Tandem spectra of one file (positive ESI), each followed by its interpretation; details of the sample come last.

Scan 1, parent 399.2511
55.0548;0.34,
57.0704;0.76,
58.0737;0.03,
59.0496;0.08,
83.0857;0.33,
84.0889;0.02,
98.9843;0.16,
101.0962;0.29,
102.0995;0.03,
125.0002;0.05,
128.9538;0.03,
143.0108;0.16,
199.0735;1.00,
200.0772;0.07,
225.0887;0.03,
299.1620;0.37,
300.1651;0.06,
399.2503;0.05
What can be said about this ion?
Tri(butoxyethyl)phosphate, CCCCOCCOP(=O)(OCCOCCCC)OCCOCCCC; C18H39O7P, [M+H]+. No standard was run. Likely class: Organic phosphoric acids and derivatives. Eluted at 395 s.
Peak assignments: 55.0548: C4H7+; 57.0704: C4H9+ (piece *CCCC); 59.0496: C3H7O+; 83.0857: C6H11+; 98.9843: H4O4P+; 101.0962: C6H13O+ (piece *CCOCCCC); 125.0002: C2H6O4P+; 143.0108: C2H8O5P+; 199.0735: C6H16O5P+; 299.1620: C12H28O6P+ (piece *OP(=O)(OCCOCCCC)OCCOCCCC); 399.2503: C18H40O7P+ precursor
Possible structures for C18H39O7P [M+H]+ (probability): Tri(butoxyethyl)phosphate, CCCCOCCOP(=O)(OCCOCCCC)OCCOCCCC (0.97); something else (0.03)

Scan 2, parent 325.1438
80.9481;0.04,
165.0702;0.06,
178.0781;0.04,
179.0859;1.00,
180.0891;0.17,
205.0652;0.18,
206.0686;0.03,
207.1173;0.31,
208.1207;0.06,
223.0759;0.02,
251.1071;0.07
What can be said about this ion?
Ion C20H21O4+, likely [M+H]+ of C20H20O4; structure open. Eluted at 389 s.
Peak assignments: 165.0702: C13H9+; 179.0859: C14H11+; 205.0652: C15H9O+; 207.1173: C16H15+; 251.1071: C17H15O2+
Possible structures for C20H20O4 [M+H]+ (probability): ethyl 9-(2-ethoxy-2-oxoethyl)fluorene-9-carboxylate, CCOC(=O)CC1(C(=O)OCC)c2ccccc2-c2ccccc21 (0.30); CCOC(=O)C1(C(=O)OCC)Cc2ccccc2-c2ccccc21 (in silico) (0.08); diethyl 2-(9H-fluoren-9-yl)propanedioate, CCOC(=O)C(C(=O)OCC)C1c2ccccc2-c2ccccc21 (0.07); something else (0.55)

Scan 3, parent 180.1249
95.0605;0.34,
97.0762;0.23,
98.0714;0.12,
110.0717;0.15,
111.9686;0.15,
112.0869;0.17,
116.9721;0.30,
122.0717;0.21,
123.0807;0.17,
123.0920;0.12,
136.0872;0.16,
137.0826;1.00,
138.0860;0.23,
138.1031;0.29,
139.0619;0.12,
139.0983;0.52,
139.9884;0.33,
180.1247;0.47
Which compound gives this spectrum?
The ion is C8H14N5+. Eluted at 458 s.
Peak assignments: 95.0605: C5H7N2+; 97.0762: C5H9N2+; 98.0714: C4H8N3+; 110.0717: C5H8N3+; 112.0869: C5H10N3+; 122.0717: C6H8N3+; 123.0920: C7H11N2+; 136.0872: C7H10N3+; 137.0826: C6H9N4+; 138.1031: C7H12N3+; 139.0983: C6H11N4+; 180.1247: C8H14N5+ precursor

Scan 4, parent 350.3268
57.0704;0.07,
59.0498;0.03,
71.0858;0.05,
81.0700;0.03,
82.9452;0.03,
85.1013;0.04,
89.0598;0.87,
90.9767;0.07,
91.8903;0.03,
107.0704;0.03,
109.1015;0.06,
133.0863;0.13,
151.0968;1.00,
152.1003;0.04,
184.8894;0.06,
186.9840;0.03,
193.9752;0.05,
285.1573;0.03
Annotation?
Ion C19H44NO4+, likely [M+NH4]+ of C19H40O4; structure open. Likely class: Organooxygen compounds. Eluted at 448 s.
Peak assignments: 57.0704: C4H9+; 71.0858: C5H11+; 85.1013: C6H13+; 109.1015: C8H13+; 151.0968: C6H15O4+
Possible structures for C19H40O4 [M+NH4]+ (probability): 2-[2-(2-tridecoxyethoxy)ethoxy]ethanol, CCCCCCCCCCCCCOCCOCCOCCO (0.50); 2-[2-(2-tridecan-2-yloxyethoxy)ethoxy]ethanol, CCCCCCCCCCCC(C)OCCOCCOCCO (0.09); something else (0.41)

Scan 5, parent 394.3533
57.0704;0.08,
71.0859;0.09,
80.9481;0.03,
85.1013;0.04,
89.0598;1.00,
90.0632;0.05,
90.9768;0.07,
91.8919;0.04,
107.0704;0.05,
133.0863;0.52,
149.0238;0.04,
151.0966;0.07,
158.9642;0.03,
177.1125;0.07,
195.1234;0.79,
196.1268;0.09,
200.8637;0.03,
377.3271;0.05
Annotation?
Ion C21H48NO5+, likely [M+NH4]+ of C21H44O5; structure open. Eluted at 446 s.
Peak assignments: 57.0704: C4H9+; 71.0859: C5H11+; 107.0704: C4H11O3+; 151.0966: C6H15O4+; 195.1234: C8H19O5+; 377.3271: C21H45O5+
Possible structures for C21H44O5 [M+NH4]+ (probability): 2-[2-[2-(2-tridecoxyethoxy)ethoxy]ethoxy]ethanol, CCCCCCCCCCCCCOCCOCCOCCOCCO (0.30); 2-[2-[2-[2-(11-methyldodecoxy)ethoxy]ethoxy]ethoxy]ethanol, CC(C)CCCCCCCCCCOCCOCCOCCOCCO (0.05); something else (0.65)

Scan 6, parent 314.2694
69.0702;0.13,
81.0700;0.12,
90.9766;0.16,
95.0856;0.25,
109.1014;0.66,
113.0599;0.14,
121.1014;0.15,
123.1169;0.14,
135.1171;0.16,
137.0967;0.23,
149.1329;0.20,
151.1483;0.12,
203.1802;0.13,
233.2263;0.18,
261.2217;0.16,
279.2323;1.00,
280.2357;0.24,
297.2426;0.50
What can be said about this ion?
The ion is C18H36NO3+. Eluted at 388 s.
Peak assignments: 69.0702: C5H9+; 81.0700: C6H9+; 95.0856: C7H11+; 109.1014: C8H13+; 113.0599: C6H9O2+; 121.1014: C9H13+; 123.1169: C9H15+; 135.1171: C10H15+; 137.0967: C9H13O+; 149.1329: C11H17+; 151.1483: C11H19+; 203.1802: C15H23+; 233.2263: C17H29+; 261.2217: C18H29O+; 279.2323: C18H31O2+; 297.2426: C18H33O3+

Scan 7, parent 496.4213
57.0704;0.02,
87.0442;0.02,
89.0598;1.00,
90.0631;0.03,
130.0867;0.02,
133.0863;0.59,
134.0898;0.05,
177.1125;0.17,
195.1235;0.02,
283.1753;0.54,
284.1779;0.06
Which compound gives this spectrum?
Ion C26H58NO7+, likely [M+NH4]+ of C26H54O7; structure open. Likely class: Organooxygen compounds. Eluted at 453 s.
Peak assignments: 283.1753: C12H27O7+
Possible structures for C26H54O7 [M+NH4]+ (probability): 3,6,9,12,15,18-Hexaoxadotriacontan-1-ol, CCCCCCCCCCCCCCOCCOCCOCCOCCOCCOCCO (0.30); CCCCCCCCCCCCC(C)OCCOCCOCCOCCOCCOCCO (in silico) (0.07); something else (0.63)

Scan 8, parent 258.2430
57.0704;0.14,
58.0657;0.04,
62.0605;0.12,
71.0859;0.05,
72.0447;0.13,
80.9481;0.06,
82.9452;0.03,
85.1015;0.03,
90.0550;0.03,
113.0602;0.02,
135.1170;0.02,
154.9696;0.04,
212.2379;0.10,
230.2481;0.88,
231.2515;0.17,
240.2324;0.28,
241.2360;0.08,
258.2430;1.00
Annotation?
Ion C15H32NO2+, likely [M+H]+ of C15H31NO2; structure open. Likely class: Carboxylic acids and derivatives. Eluted at 387 s.
Peak assignments: 57.0704: C4H9+; 58.0657: C3H8N+; 62.0605: C2H8NO+; 71.0859: C5H11+; 72.0447: C3H6NO+; 212.2379: C14H30N+; 230.2481: C14H32NO+; 240.2324: C15H30NO+; 258.2430: C15H32NO2+ precursor
Possible structures for C15H31NO2 [M+H]+ (probability): CCCCCCCCCCCCN(C=O)CCO (in silico) (0.20); something else (0.80)

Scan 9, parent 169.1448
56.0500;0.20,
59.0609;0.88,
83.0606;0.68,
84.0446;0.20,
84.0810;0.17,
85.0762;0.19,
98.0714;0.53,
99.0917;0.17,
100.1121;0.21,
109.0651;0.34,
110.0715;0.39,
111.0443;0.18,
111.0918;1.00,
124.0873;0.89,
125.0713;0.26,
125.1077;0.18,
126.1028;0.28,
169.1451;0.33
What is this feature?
The ion is C8H17N4+. Eluted at 455 s.
Peak assignments: 56.0500: C3H6N+; 59.0609: C2H7N2+; 83.0606: C4H7N2+; 84.0810: C5H10N+; 85.0762: C4H9N2+; 98.0714: C4H8N3+; 99.0917: C5H11N2+; 100.1121: C6H14N+; 110.0715: C5H8N3+; 111.0918: C6H11N2+; 124.0873: C6H10N3+; 125.1077: C7H13N2+; 126.1028: C6H12N3+; 169.1451: C8H17N4+ precursor

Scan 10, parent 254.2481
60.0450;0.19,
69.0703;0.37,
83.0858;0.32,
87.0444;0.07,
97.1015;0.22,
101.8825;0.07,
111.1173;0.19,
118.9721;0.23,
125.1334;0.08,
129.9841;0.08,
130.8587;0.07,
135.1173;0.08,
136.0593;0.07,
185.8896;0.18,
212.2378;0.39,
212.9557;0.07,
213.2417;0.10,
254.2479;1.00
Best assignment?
The ion is C16H32NO+. Eluted at 421 s.
Peak assignments: 60.0450: C2H6NO+; 69.0703: C5H9+; 83.0858: C6H11+; 97.1015: C7H13+; 111.1173: C8H15+; 125.1334: C9H17+; 135.1173: C10H15+; 212.2378: C14H30N+; 254.2479: C16H32NO+ precursor
Possible structures (probability): N-[(Z)-tetradec-9-enyl]acetamide, CCCCC=CCCCCCCCCNC(C)=O as [M+H]+ (0.13); N-(3-hydroxytetradecan-2-yl)acetamide, CCCCCCCCCCCC(O)C(C)NC(C)=O as [M+H-H2O]+ (0.10); something else (0.77)

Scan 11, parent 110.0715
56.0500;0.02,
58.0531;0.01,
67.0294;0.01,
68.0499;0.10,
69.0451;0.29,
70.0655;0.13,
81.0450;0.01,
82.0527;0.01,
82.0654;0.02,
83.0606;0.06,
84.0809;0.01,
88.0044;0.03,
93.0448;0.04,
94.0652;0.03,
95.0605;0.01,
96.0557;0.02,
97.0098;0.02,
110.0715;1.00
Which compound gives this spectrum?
The ion is C5H8N3+. Eluted at 462 s.
Peak assignments: 56.0500: C3H6N+; 68.0499: C4H6N+; 69.0451: C3H5N2+; 70.0655: C4H8N+; 83.0606: C4H7N2+; 93.0448: C5H5N2+; 96.0557: C4H6N3+; 110.0715: C5H8N3+ precursor

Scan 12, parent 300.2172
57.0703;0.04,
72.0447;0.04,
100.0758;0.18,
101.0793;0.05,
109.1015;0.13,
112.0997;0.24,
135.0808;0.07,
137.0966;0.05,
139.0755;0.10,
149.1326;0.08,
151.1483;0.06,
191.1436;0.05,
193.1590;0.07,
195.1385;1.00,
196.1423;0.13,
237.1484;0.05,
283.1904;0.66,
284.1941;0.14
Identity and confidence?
Ion C16H30NO4+, likely [M+NH4]+ of C16H26O4; structure open. Eluted at 378 s.
Peak assignments: 57.0703: C4H9+; 109.1015: C8H13+; 135.0808: C9H11O+; 137.0966: C9H13O+; 139.0755: C8H11O2+; 149.1326: C11H17+; 151.1483: C11H19+; 191.1436: C13H19O+; 193.1590: C13H21O+; 195.1385: C12H19O2+; 237.1484: C14H21O3+; 283.1904: C16H27O4+

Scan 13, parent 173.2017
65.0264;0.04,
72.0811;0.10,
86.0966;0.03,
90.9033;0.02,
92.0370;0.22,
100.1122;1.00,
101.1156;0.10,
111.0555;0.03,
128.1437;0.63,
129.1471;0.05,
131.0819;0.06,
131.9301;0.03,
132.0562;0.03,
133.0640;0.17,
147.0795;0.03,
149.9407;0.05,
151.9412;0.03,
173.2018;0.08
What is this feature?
Ion C10H25N2+, likely [M+H]+ of C10H24N2; structure open. Likely class: Organonitrogen compounds. Eluted at 442 s.
Peak assignments: 72.0811: C4H10N+; 100.1122: C6H14N+; 128.1437: C8H18N+; 173.2018: C10H25N2+ precursor

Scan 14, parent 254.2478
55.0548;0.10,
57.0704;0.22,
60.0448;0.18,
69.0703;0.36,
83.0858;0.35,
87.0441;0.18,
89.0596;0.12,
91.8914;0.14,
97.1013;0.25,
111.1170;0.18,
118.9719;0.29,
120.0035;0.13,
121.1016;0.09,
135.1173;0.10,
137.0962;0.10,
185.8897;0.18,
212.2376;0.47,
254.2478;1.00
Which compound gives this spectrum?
The ion is C16H32NO+. Eluted at 455 s.
Peak assignments: 55.0548: C4H7+; 57.0704: C4H9+; 60.0448: C2H6NO+; 69.0703: C5H9+; 83.0858: C6H11+; 97.1013: C7H13+; 111.1170: C8H15+; 121.1016: C9H13+; 135.1173: C10H15+; 137.0962: C9H13O+; 212.2376: C14H30N+; 254.2478: C16H32NO+ precursor
Possible structures (probability): N-[(Z)-tetradec-9-enyl]acetamide, CCCCC=CCCCCCCCCNC(C)=O as [M+H]+ (0.17); N-(3-hydroxytetradecan-2-yl)acetamide, CCCCCCCCCCCC(O)C(C)NC(C)=O as [M+H-H2O]+ (0.11); something else (0.72)

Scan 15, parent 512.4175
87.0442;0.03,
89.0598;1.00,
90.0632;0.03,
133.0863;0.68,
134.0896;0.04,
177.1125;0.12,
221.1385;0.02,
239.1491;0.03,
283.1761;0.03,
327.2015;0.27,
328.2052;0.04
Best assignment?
Ion C26H58NO8+, likely [M+NH4]+ of C26H54O8; structure open. Likely class: Organooxygen compounds. Eluted at 415 s.
Peak assignments: 89.0598: C4H9O2+; 133.0863: C6H13O3+; 177.1125: C8H17O4+; 327.2015: C14H31O8+
Possible structures for C26H54O8 [M+NH4]+ (probability): Dodecylheptaglycol, CCCCCCCCCCCCOCCOCCOCCOCCOCCOCCOCCO (0.30); CCCCCCCCCCC(C)OCCOCCOCCOCCOCCOCCOCCO (in silico) (0.05); something else (0.65)

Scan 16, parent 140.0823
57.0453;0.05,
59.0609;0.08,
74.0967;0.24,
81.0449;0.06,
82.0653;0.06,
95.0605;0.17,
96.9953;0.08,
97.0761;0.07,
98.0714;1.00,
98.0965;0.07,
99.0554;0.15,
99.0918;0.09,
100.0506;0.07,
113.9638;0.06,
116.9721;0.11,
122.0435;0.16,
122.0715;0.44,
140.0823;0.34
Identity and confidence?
Ion C6H10N3O+, likely [M+H]+ of C6H9N3O; structure open. Eluted at 453 s.
Peak assignments: 57.0453: C2H5N2+; 59.0609: C2H7N2+; 81.0449: C4H5N2+; 82.0653: C5H8N+; 95.0605: C5H7N2+; 97.0761: C5H9N2+; 98.0714: C4H8N3+; 99.0554: C4H7N2O+; 100.0506: C3H6N3O+; 122.0715: C6H8N3+; 140.0823: C6H10N3O+ precursor

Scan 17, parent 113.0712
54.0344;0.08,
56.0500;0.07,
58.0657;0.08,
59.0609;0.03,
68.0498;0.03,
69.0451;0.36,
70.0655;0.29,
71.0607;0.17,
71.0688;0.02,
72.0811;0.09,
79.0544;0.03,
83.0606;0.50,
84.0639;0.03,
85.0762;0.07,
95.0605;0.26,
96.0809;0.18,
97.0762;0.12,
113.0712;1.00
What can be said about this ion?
Ion C5H9N2O+, likely [M+H]+ of C5H8N2O; structure open. Eluted at 451 s.
Peak assignments: 54.0344: C3H4N+; 56.0500: C3H6N+; 58.0657: C3H8N+; 59.0609: C2H7N2+; 68.0498: C4H6N+; 69.0451: C3H5N2+; 70.0655: C4H8N+; 71.0607: C3H7N2+; 83.0606: C4H7N2+; 85.0762: C4H9N2+; 95.0605: C5H7N2+; 113.0712: C5H9N2O+ precursor

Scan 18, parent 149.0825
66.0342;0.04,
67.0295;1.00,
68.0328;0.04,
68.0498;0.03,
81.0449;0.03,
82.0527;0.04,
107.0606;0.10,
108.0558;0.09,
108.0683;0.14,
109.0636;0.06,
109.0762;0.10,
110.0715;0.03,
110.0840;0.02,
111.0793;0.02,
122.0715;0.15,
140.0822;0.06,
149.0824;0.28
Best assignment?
The ion is C7H9N4+. Eluted at 465 s.
Peak assignments: 67.0295: C3H3N2+; 107.0606: C6H7N2+; 108.0558: C5H6N3+; 108.0683: C6H8N2+•; 109.0762: C6H9N2+; 122.0715: C6H8N3+; 149.0824: C7H9N4+ precursor

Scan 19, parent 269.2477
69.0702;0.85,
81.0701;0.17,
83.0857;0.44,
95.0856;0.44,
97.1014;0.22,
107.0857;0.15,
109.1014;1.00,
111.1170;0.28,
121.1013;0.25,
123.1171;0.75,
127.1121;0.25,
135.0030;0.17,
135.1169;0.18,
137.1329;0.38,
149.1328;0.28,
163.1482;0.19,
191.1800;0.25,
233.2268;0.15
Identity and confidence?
Ion C17H33O2+, likely [M+H]+ of C17H32O2; structure open. Eluted at 407 s.
Peak assignments: 69.0702: C5H9+; 81.0701: C6H9+; 83.0857: C6H11+; 95.0856: C7H11+; 97.1014: C7H13+; 107.0857: C8H11+; 109.1014: C8H13+; 111.1170: C8H15+; 121.1013: C9H13+; 123.1171: C9H15+; 127.1121: C8H15O+; 135.1169: C10H15+; 137.1329: C10H17+; 191.1800: C14H23+; 233.2268: C17H29+
Possible structures for C17H32O2 [M+H]+ (probability): CC(O)CC1C(C)(O)CCC2C(C)(C)CCCC21C (0.16); something else (0.84)

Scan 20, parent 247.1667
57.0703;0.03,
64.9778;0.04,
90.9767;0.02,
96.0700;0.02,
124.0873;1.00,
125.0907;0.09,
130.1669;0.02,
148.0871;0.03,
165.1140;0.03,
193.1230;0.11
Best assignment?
The ion is C12H19N6+. Eluted at 392 s.
Peak assignments: 124.0873: C6H10N3+

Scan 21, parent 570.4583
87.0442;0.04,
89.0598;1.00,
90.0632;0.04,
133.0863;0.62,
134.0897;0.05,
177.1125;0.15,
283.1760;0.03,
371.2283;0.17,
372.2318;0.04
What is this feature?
Ion C29H64NO9+, likely [M+NH4]+ of C29H60O9; structure open. Likely class: Organooxygen compounds. Eluted at 432 s.
Peak assignments: 87.0442: C4H7O2+; 89.0598: C4H9O2+; 133.0863: C6H13O3+; 177.1125: C8H17O4+; 371.2283: C16H35O9+
Possible structures for C29H60O9 [M+NH4]+ (probability): CCCCCCCCCCCC(C)OCCOCCOCCOCCOCCOCCOCCOCCO (0.26); CCCCCCCCCCCCCOCCOCCOCCOCCOCCOCCOCCOCCO (0.14); CCCCCCCCCCC(CC)OCCOCCOCCOCCOCCOCCOCCOCCO (in silico) (0.04); CCCCCCC(CCCCCC)OCCOCCOCCOCCOCCOCCOCCOCCO (in silico) (0.03); something else (0.53)

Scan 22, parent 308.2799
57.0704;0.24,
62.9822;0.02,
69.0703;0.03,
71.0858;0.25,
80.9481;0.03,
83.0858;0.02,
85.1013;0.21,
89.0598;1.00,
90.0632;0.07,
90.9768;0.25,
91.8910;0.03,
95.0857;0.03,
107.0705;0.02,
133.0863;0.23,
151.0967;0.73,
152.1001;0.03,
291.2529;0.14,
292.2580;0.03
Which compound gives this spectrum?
Ion C16H38NO4+, likely [M+NH4]+ of C16H34O4; structure open. Likely class: Organooxygen compounds. Eluted at 385 s.
Peak assignments: 57.0704: C4H9+; 71.0858: C5H11+; 85.1013: C6H13+; 151.0967: C6H15O4+; 291.2529: C16H35O4+
Possible structures for C16H34O4 [M+NH4]+ (probability): 2-[2-(2-decoxyethoxy)ethoxy]ethanol, CCCCCCCCCCOCCOCCOCCO (0.49); 2-[2-[2-(8-methylnonoxy)ethoxy]ethoxy]ethanol, CC(C)CCCCCCCOCCOCCOCCO (0.14); 2-[2-[2-(3-methylnonoxy)ethoxy]ethoxy]ethanol, CCCCCCC(C)CCOCCOCCOCCO (0.06); 2-[2-[2-(7-methylnonoxy)ethoxy]ethoxy]ethanol, CCC(C)CCCCCCOCCOCCOCCO (0.04); something else (0.27)

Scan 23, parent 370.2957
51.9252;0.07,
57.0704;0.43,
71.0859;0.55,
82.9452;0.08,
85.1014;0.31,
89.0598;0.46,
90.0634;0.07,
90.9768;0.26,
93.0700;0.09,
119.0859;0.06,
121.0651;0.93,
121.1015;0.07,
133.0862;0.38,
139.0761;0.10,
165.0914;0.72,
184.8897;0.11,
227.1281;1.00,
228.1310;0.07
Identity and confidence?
Ion C21H40NO4+, likely [M+NH4]+ of C21H36O4; structure open. Likely class: Phenol ethers. Eluted at 415 s.
Peak assignments: 57.0704: C4H9+; 71.0859: C5H11+; 85.1014: C6H13+; 93.0700: C7H9+; 119.0859: C9H11+; 121.0651: C8H9O+; 121.1015: C9H13+; 139.0761: C8H11O2+; 165.0914: C10H13O2+; 227.1281: C12H19O4+
Possible structures for C21H36O4 [M+NH4]+ (probability): CCCCCCC(C)(C)c1ccc(OCCOCCOCCO)cc1 (0.30); something else (0.70)

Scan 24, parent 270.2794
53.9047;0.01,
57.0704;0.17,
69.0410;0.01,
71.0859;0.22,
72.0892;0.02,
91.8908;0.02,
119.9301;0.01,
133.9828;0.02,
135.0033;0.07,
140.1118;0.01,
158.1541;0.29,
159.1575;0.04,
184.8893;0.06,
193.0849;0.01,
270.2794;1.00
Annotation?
Ion C17H36NO+, likely [M+H]+ of C17H35NO; structure open. Eluted at 460 s.
Peak assignments: 57.0704: C4H9+; 71.0859: C5H11+; 158.1541: C9H20NO+; 270.2794: C17H36NO+ precursor
Possible structures for C17H35NO [M+H]+ (probability): N-octylnonanamide, CCCCCCCCNC(=O)CCCCCCCC (0.14); N,N-bis(2-ethylhexyl)formamide, CCCCC(CC)CN(C=O)CC(CC)CCCC (0.12); N,N-dioctylformamide, CCCCCCCCN(C=O)CCCCCCCC (0.04); 7-methyl-N-octyloctanamide, CCCCCCCCNC(=O)CCCCCC(C)C (0.04); something else (0.66)

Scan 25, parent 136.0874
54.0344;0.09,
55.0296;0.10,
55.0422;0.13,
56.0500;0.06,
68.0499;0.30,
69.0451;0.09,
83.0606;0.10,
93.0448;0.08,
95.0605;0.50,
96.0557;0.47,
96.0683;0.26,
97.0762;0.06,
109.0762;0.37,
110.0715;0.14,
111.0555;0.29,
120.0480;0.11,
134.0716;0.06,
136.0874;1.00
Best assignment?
The ion is C7H10N3+. Eluted at 460 s.
Peak assignments: 54.0344: C3H4N+; 55.0296: C2H3N2+; 56.0500: C3H6N+; 68.0499: C4H6N+; 69.0451: C3H5N2+; 83.0606: C4H7N2+; 93.0448: C5H5N2+; 95.0605: C5H7N2+; 96.0557: C4H6N3+; 97.0762: C5H9N2+; 109.0762: C6H9N2+; 110.0715: C5H8N3+; 136.0874: C7H10N3+ precursor

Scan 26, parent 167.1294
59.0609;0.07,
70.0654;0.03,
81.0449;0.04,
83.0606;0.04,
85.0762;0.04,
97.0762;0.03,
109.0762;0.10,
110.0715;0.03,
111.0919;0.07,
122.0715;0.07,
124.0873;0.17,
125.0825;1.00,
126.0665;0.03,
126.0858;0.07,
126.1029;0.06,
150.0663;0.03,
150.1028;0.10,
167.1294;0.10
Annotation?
Ion C8H15N4+, likely [M+H]+ of C8H14N4; structure open. Eluted at 465 s.
Peak assignments: 59.0609: C2H7N2+; 109.0762: C6H9N2+; 111.0919: C6H11N2+; 122.0715: C6H8N3+; 124.0873: C6H10N3+; 125.0825: C5H9N4+; 126.1029: C6H12N3+; 150.1028: C8H12N3+; 167.1294: C8H15N4+ precursor

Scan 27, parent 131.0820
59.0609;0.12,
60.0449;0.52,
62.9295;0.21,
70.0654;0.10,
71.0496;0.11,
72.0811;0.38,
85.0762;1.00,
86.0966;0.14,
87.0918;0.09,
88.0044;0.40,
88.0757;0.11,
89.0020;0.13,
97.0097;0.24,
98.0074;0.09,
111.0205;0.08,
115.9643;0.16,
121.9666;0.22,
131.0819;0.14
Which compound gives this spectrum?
Ion C5H11N2O2+, likely [M+H]+ of C5H10N2O2; structure open. Eluted at 458 s.
Peak assignments: 59.0609: C2H7N2+; 60.0449: C2H6NO+; 70.0654: C4H8N+; 71.0496: C4H7O+; 72.0811: C4H10N+; 85.0762: C4H9N2+; 87.0918: C4H11N2+; 88.0757: C4H10NO+; 131.0819: C5H11N2O2+ precursor

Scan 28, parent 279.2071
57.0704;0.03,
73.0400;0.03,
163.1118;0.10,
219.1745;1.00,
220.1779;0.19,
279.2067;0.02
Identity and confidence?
Ion C16H27N2O2+, likely [M+H]+ of C16H26N2O2; structure open. Likely class: Benzene and substituted derivatives. Eluted at 373 s.
Peak assignments: 163.1118: C11H15O+; 219.1745: C15H23O+; 279.2067: C16H27N2O2+ precursor
Possible structures for C16H26N2O2 [M+H]+ (probability): (3,5-ditert-butyl-4-hydroxyphenyl)methylurea, CC(C)(C)c1cc(CNC(N)=O)cc(C(C)(C)C)c1O (0.30); CN(Cc1cc(C(C)(C)C)c(O)c(C(C)(C)C)c1)N=O (in silico) (0.09); something else (0.61)

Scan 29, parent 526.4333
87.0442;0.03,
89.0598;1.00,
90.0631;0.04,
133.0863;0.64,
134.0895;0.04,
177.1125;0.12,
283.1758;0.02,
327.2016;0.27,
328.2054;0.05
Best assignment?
Ion C27H60NO8+, likely [M+NH4]+ of C27H56O8; structure open. Likely class: Organooxygen compounds. Eluted at 433 s.
Peak assignments: 327.2016: C14H31O8+
Possible structures for C27H56O8 [M+NH4]+ (probability): CCCCCCCCCCCCCOCCOCCOCCOCCOCCOCCOCCO (0.19); CCCCCCCCCCCC(C)OCCOCCOCCOCCOCCOCCOCCO (in silico) (0.10); something else (0.71)

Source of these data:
Species: Rattus norvegicus
MS platform: Q Exactive
Sex: female
Project: Nicotine Feeding Response Metabolomics
MassIVE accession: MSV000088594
